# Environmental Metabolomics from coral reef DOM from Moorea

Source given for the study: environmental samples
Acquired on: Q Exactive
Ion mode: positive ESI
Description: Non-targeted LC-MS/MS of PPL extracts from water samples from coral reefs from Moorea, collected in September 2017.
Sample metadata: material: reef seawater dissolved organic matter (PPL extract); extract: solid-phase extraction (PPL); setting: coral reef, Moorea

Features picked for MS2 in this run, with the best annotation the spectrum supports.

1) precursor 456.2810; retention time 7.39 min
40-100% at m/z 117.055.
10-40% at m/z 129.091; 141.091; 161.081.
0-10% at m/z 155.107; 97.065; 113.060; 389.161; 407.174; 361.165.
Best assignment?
Ion C20H42NO10+, likely [M+NH4]+ of C20H38O10; structure open.

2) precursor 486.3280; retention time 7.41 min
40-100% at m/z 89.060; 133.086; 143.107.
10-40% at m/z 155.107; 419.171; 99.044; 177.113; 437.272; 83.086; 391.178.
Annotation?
Ion C22H48NO10+, likely [M+NH4]+ of C22H44O10; structure open.

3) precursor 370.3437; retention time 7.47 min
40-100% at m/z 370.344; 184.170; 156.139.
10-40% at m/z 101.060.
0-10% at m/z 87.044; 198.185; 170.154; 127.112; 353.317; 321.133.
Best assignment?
Ion C21H44N3O2+, likely [M+H]+ of C21H43N3O2; structure open.

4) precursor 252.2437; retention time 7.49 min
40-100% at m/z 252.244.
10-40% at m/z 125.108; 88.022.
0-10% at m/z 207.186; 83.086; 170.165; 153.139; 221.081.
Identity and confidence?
Ion C15H30N3+, likely [M+H]+ of C15H29N3; structure open.
Possible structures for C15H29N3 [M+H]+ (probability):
  2,3-dicyclohexyl-1,1-dimethylguanidine, CN(C)C(=NC1CCCCC1)NC1CCCCC1 (0.51)
  none of these (0.49)

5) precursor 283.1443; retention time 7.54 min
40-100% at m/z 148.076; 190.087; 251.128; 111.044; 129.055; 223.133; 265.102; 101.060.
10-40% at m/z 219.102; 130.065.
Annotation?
Ion C17H19N2O2+, likely [M+H]+ of C17H18N2O2; structure open.
Possible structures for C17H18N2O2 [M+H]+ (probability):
  N-phenyl-3-[(2-phenylacetyl)amino]propanamide, O=C(Cc1ccccc1)NCCC(=O)Nc1ccccc1 (0.06)
  Nc1ccccc1C(=O)CCNC(=O)Cc1ccccc1 (in silico) (0.04)
  none of these (0.90)

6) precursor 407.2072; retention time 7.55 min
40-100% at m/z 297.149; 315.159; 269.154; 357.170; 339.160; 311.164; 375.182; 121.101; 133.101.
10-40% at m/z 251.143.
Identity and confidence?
Ion C22H31O7+, likely [M+H]+ of C22H30O7; structure open.

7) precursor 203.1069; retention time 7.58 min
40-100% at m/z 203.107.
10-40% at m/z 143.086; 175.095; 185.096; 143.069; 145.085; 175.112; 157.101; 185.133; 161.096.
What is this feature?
Composition C13H15O2+; not identified further.

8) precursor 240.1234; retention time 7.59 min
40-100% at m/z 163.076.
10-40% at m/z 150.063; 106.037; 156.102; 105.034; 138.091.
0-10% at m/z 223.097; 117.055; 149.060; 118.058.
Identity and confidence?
Ion C12H18NO4+, likely [M+NH4]+ of C12H14O4; structure open.
Possible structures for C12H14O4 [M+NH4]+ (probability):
  dimethyl 2-methyl-2-phenylpropanedioate, COC(=O)C(C)(C(=O)OC)c1ccccc1 (0.11)
  none of these (0.89)

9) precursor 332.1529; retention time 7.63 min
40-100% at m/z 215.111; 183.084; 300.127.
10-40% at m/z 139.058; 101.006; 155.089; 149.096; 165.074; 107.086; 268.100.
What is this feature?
Ion C15H26NO5S+, likely [M+H]+ of C15H25NO5S; structure open.

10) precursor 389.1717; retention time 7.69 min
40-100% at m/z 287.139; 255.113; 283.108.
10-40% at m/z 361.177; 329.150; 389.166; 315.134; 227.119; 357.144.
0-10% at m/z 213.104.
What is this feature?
Ion C20H25N2O6+, likely [M+H]+ of C20H24N2O6; structure open.

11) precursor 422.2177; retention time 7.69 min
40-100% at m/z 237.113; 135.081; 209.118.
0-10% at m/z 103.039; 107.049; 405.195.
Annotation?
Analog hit: Bisphenol A (2,3-dihydroxypropyl) glycidyl ether | CC(C)(c1ccc(OCC(O)CO)cc1)c1ccc(OCC2CO2)cc1 | [M+NH4]+ | delta +46.0055 | +CH2O2. (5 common, 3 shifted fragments) Formula C22H28O7, [M+NH4]+. The link is tentative.

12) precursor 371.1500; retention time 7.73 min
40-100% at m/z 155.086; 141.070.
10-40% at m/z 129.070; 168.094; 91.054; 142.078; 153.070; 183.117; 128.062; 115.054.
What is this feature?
Tentative composition C21H23O6+.

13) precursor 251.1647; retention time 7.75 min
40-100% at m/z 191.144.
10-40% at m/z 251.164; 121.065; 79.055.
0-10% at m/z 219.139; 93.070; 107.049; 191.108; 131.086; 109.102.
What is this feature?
Level 3: related to the [M+H-2H2O]+ ion of Canangalia H, COC(=O)C=C(C)CCC1C(C)(O)CCC(O)C1(C)C, with +O -CH2 (+1.9793 Da). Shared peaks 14, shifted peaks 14. Ion formula C15H23O3+. Treat the relationship as a lead only.

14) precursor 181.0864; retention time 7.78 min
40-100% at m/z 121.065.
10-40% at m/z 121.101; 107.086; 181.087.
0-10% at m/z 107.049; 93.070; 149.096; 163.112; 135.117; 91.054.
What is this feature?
Composition C10H13O3+; not identified further.

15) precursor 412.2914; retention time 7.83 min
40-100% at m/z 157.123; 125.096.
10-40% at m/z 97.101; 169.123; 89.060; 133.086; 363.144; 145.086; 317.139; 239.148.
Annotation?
Ion C19H42NO8+, likely [M+NH4]+ of C19H38O8; structure open.

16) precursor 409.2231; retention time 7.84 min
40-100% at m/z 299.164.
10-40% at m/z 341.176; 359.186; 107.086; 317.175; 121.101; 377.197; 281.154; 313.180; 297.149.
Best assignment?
Ion C22H33O7+, likely [M+H]+ of C22H32O7; structure open.

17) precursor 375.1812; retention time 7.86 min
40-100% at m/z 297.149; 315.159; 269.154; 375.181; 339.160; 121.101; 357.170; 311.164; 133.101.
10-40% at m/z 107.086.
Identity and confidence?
Composition C21H27O6+; not identified further.

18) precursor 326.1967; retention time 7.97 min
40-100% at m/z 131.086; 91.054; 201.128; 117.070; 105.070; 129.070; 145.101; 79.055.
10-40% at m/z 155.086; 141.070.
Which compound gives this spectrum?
Composition C17H28NO5+; not identified further.

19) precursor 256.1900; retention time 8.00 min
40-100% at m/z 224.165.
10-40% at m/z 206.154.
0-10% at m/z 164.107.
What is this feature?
Ion C14H26NO3+, likely [M+H]+ of C14H25NO3; structure open.

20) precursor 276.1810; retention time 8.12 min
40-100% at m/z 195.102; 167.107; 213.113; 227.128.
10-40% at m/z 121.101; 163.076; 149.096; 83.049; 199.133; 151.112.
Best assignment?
Ion C13H26NO5+, likely [M+NH4]+ of C13H22O5; structure open.
Possible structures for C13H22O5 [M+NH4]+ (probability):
  dimethyl 4-oxoundecanedioate, COC(=O)CCCCCCC(=O)CCC(=O)OC (0.43)
  dimethyl 6-oxoundecanedioate, COC(=O)CCCCC(=O)CCCCC(=O)OC (0.09)
  dimethyl 5-oxoundecanedioate, COC(=O)CCCCCC(=O)CCCC(=O)OC (0.06)
  dimethyl 2-(4-oxobutyl)heptanedioate, COC(=O)CCCCC(CCCC=O)C(=O)OC (0.06)
  none of these (0.36)

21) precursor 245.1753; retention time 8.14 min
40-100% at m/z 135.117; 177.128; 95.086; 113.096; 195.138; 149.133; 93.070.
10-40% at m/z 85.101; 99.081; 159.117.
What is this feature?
Ion C13H25O4+, likely [M+H]+ of C13H24O4; structure open.

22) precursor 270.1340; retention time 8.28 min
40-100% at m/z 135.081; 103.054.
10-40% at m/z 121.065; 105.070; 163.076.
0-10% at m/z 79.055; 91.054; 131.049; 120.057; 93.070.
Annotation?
Composition C13H20NO5+; not identified further.

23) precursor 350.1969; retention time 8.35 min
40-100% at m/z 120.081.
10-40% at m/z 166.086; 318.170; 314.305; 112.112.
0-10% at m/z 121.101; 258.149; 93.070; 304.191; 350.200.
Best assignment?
Ion C19H28NO5+, likely [M+H]+ of C19H27NO5; structure open. Likely class: Carboxylic acids and derivatives.
Possible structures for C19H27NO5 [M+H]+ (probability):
  O=C(O)CCCCCCCCC(=O)NC(Cc1ccccc1)C(=O)O (in silico) (0.12)
  none of these (0.88)

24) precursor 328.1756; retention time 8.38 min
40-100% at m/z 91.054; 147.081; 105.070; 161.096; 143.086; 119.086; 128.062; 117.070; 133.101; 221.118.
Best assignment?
Ion C16H26NO6+, likely [M+NH4]+ of C16H22O6; structure open.

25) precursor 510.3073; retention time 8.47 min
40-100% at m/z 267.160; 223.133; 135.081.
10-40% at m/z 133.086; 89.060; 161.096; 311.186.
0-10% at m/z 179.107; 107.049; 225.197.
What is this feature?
Ion C27H44NO8+, likely [M+NH4]+ of C27H40O8; structure open.
Possible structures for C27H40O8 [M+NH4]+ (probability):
  CC(C)(c1ccc(OCCOCCOCCO)cc1)c1ccc(OCCOCCOCCO)cc1 (0.25)
  CC(C)(c1ccc(OCCOCCO)cc1)c1ccc(OCCOCCOCCOCCO)cc1 (in silico) (0.08)
  CCC(c1ccc(OCCOCCOCCO)cc1)c1ccc(OCCOCCOCCO)cc1 (0.04)
  none of these (0.63)

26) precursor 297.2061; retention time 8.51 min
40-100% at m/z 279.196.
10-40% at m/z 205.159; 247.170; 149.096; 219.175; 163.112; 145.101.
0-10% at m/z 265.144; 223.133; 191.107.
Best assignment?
Composition C17H29O4+; not identified further.

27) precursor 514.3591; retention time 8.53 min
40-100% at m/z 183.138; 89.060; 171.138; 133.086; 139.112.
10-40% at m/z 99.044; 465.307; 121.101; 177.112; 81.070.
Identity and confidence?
Ion C24H52NO10+, likely [M+NH4]+ of C24H48O10; structure open.
Possible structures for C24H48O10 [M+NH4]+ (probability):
  COC(=O)CCCCCCCCOCCOCCOCCOCCOCCOCCOCCO (in silico) (0.10)
  none of these (0.90)

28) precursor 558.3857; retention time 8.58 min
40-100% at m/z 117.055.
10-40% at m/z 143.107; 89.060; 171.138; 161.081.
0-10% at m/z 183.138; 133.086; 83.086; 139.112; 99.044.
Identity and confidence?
Ion C26H56NO11+, likely [M+NH4]+ of C26H52O11; structure open.

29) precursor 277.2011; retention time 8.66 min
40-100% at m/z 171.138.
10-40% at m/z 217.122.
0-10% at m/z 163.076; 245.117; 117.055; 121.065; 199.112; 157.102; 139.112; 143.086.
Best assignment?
Ion C14H29O5+, likely [M+H]+ of C14H28O5; structure open.
Possible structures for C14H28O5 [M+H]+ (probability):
  2-[2-(2-hydroxyethoxy)ethoxy]ethyl octanoate, CCCCCCCC(=O)OCCOCCOCCO (0.17)
  none of these (0.83)

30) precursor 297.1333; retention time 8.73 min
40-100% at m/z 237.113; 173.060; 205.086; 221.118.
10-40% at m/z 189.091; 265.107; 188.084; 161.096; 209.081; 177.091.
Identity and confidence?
Ion C15H21O6+, likely [M+H]+ of C15H20O6; structure open.
